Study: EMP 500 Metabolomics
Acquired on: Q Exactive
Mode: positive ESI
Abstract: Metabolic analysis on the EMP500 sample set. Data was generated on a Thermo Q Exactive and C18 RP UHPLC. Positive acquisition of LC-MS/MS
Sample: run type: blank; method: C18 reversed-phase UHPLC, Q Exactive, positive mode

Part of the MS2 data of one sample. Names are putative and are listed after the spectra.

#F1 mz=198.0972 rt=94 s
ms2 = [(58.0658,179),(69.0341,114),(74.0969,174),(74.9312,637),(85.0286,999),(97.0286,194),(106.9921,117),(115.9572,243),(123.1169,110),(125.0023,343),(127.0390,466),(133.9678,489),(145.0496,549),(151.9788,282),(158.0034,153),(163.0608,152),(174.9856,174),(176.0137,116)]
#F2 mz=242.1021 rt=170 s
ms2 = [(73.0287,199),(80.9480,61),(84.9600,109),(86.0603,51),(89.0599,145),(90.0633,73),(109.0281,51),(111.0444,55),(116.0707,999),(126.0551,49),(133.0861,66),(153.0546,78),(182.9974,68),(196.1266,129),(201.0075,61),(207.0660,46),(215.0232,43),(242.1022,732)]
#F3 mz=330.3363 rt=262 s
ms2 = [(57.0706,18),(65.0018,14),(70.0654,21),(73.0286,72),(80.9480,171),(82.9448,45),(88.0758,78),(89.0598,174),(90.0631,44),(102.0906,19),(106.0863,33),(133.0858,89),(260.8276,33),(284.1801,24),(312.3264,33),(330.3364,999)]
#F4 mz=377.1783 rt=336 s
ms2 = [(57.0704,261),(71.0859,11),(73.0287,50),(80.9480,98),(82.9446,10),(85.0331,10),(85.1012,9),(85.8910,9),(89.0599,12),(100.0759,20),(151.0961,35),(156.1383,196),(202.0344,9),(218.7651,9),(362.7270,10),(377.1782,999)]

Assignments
F1 (198.0972): Ion C6H16NO6+, likely [M+NH4]+ of C6H12O6; structure open. Estimated probability 0.94.
Peak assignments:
- 163.0608: C6H11O5+ (H2O + NH3 lost)
- 145.0496: C6H9O4+ (2 H2O + NH3 lost)
- 127.0390: C6H7O3+ (H9NO3 lost)
- 97.0286: C5H5O2+
- 85.0286: C4H5O2+
- 69.0341: C4H5O+
F2 (242.1021): Ion formula C11H16NO5+; adduct and structure open. Estimated probability 0.99.
Peak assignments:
- 242.1022: C11H16NO5+ (precursor)
- 207.0660: C11H11O4+ (H2O + NH3 lost)
- 153.0546: C8H9O3+ (C3H7NO2 lost)
- 126.0551: C6H8NO2+
- 116.0707: C5H10NO2+
- 111.0444: C6H7O2+
- 109.0281: C6H5O2+
- 89.0599: C4H9O2+
- 86.0603: C4H8NO+
- 73.0287: C3H5O2+
F3 (330.3363): Ion formula C20H44NO2+; adduct and structure open.
Peak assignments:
- 330.3364: C20H44NO2+ (precursor)
- 312.3264: C20H42NO+ (H2O lost)
- 73.0286: C3H5O2+
- 57.0706: C4H9+
F4 (377.1783): Ion C15H30NaO9+, likely [M+Na]+ of C15H30O9; structure open. This ion alone may not settle the call. Estimated probability 0.91.
Peak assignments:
- 377.1782: C15H30NaO9+ (precursor)
- 151.0961: C6H15O4+
- 89.0599: C4H9O2+
- 73.0287: C3H5O2+
- 71.0859: C5H11+
- 57.0704: C4H9+
